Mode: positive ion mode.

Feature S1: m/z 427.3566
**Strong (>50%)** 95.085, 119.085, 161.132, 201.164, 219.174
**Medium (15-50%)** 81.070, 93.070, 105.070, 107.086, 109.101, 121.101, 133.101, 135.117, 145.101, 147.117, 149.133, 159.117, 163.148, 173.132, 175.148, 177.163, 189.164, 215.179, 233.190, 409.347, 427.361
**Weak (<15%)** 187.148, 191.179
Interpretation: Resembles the [M+H]+ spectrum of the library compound (CC(=CCCC(C)C1CCC2(C)C3=CCC4C(C)(C)C(=O)CCC4(C)C3CCC12C)C(=O)O, m/z 455.3520); the precursor differs by -CO. Formula C29H46O2, [M+H]+. Treat the relationship as a lead only. Retention time: 353 s.
Fragment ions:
- m/z 427.361 C29H47O2+ (precursor)
- m/z 409.347 C29H45O+
- m/z 219.174 C15H23O+
- m/z 215.179 C16H23+
- m/z 201.164 C15H21+
- m/z 189.164 C14H21+
- m/z 187.148 C14H19+
- m/z 177.163 C13H21+
- m/z 175.148 C13H19+
- m/z 173.132 C13H17+
- m/z 163.148 C12H19+
- m/z 161.132 C12H17+
- m/z 159.117 C12H15+
- m/z 149.133 C11H17+
- m/z 147.117 C11H15+
- m/z 145.101 C11H13+
- m/z 135.117 C10H15+
- m/z 133.101 C10H13+
- m/z 121.101 C9H13+
- m/z 119.085 C9H11+
- m/z 109.101 C8H13+
- m/z 107.086 C8H11+
- m/z 105.070 C8H9+
- m/z 95.085 C7H11+
- m/z 93.070 C7H9+
- m/z 81.070 C6H9+

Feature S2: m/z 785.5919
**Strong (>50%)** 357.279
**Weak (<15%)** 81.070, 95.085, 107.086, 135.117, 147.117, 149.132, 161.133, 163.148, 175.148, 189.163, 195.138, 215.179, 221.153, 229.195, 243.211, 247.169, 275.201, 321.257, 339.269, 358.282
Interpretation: The ion is C48H81O8+. Class: Steroids and steroid derivatives. (p = 1.00). Retention time: 346 s.
Possible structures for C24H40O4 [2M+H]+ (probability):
- Deoxycholic acid, CC(CCC(=O)O)C1CCC2C3CCC4CC(O)CCC4(C)C3CC(O)C12C 30%
- ChenoDeoxyCholic acid, CC(CCC(=O)O)C1CCC2C3C(O)CC4CC(O)CCC4(C)C3CCC12C 13%
- Hyodeoxycholic acid, CC(CCC(=O)O)C1CCC2C3CC(O)C4CC(O)CCC4(C)C3CCC12C 5%
- CC(CCC(=O)O)C1CCC2C3CCC4CC(O)CCC4(C)C3C(O)CC12C 4%
- 1beta,3alpha-Dihydroxy-5beta-cholan-24-oic Acid, CC(CCC(=O)O)C1CCC2C3CCC4CC(O)CC(O)C4(C)C3CCC12C 3%
- something else 45%
Fragment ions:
- m/z 357.279 C24H37O2+
- m/z 339.269 C24H35O+
- m/z 321.257 C24H33+
- m/z 275.201 C18H27O2+
- m/z 247.169 C16H23O2+
- m/z 243.211 C18H27+
- m/z 229.195 C17H25+
- m/z 221.153 C14H21O2+
- m/z 215.179 C16H23+
- m/z 195.138 C12H19O2+
- m/z 189.163 C14H21+
- m/z 175.148 C13H19+
- m/z 163.148 C12H19+
- m/z 161.133 C12H17+
- m/z 149.132 C11H17+
- m/z 147.117 C11H15+
- m/z 135.117 C10H15+
- m/z 107.086 C8H11+
- m/z 95.085 C7H11+
- m/z 81.070 C6H9+

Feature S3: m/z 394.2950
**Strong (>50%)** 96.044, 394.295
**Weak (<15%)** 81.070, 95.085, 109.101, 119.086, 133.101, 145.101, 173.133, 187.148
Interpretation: Tentative composition C23H40NO4+. (p = 0.79). Retention time: 347 s.
Fragment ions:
- m/z 394.295 C23H40NO4+ (precursor)
- m/z 187.148 C14H19+
- m/z 173.133 C13H17+
- m/z 145.101 C11H13+
- m/z 133.101 C10H13+
- m/z 119.086 C9H11+
- m/z 109.101 C8H13+
- m/z 96.044 C5H6NO+
- m/z 95.085 C7H11+
- m/z 81.070 C6H9+

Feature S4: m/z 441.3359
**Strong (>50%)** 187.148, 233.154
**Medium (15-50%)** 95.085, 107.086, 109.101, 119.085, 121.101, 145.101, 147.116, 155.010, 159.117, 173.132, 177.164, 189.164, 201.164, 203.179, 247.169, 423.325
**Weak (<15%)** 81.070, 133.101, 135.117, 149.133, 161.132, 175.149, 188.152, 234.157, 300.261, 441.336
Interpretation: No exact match. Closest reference: 3-Hydroxy-11-ursen-28,13-olide, CC1CCC23CCC4(C)C5(C)CCC6C(C)(C)C(O)CCC6(C)C5C=CC4(OC2=O)C3C1C ([M+H]+ 455.3520), shifted by -14.0157 (-CH2). Formula C29H44O3, [M+H]+. Treat the relationship as a lead only. Retention time: 349 s.
Fragment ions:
- m/z 441.336 C29H45O3+ (precursor)
- m/z 423.325 C29H43O2+
- m/z 247.169 C16H23O2+
- m/z 233.154 C15H21O2+
- m/z 203.179 C15H23+
- m/z 201.164 C15H21+
- m/z 189.164 C14H21+
- m/z 187.148 C14H19+
- m/z 177.164 C13H21+
- m/z 175.149 C13H19+
- m/z 173.132 C13H17+
- m/z 161.132 C12H17+
- m/z 159.117 C12H15+
- m/z 149.133 C11H17+
- m/z 147.116 C11H15+
- m/z 145.101 C11H13+
- m/z 135.117 C10H15+
- m/z 133.101 C10H13+
- m/z 121.101 C9H13+
- m/z 119.085 C9H11+
- m/z 109.101 C8H13+
- m/z 107.086 C8H11+
- m/z 95.085 C7H11+
- m/z 81.070 C6H9+

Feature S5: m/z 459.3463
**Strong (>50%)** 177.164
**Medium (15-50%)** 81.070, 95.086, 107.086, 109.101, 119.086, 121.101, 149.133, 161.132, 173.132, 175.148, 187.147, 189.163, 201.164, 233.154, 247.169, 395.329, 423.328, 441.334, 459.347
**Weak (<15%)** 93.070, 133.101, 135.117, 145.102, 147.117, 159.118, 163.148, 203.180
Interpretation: C29H47O4+; most likely C29H46O4 as [M+H]+. No structure assigned. Class: Prenol lipids. (p = 0.96). Retention time: 348 s.
Fragment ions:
- m/z 459.347 C29H47O4+ (precursor)
- m/z 395.329 C28H43O+
- m/z 247.169 C16H23O2+
- m/z 233.154 C15H21O2+
- m/z 203.180 C15H23+
- m/z 201.164 C15H21+
- m/z 189.163 C14H21+
- m/z 187.147 C14H19+
- m/z 177.164 C13H21+
- m/z 175.148 C13H19+
- m/z 173.132 C13H17+
- m/z 163.148 C12H19+
- m/z 161.132 C12H17+
- m/z 159.118 C12H15+
- m/z 149.133 C11H17+
- m/z 147.117 C11H15+
- m/z 145.102 C11H13+
- m/z 135.117 C10H15+
- m/z 133.101 C10H13+
- m/z 121.101 C9H13+
- m/z 119.086 C9H11+
- m/z 109.101 C8H13+
- m/z 107.086 C8H11+
- m/z 95.086 C7H11+
- m/z 93.070 C7H9+
- m/z 81.070 C6H9+

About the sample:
Organism: Rattus
Instrument: Q Exactive
Preparation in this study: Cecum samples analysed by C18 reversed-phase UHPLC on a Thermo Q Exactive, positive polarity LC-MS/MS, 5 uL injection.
Material: cecum
Method: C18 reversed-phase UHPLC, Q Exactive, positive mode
Study: SEED - Rat Cecum
Keywords: SEED, CMI, rat, cecum
MassIVE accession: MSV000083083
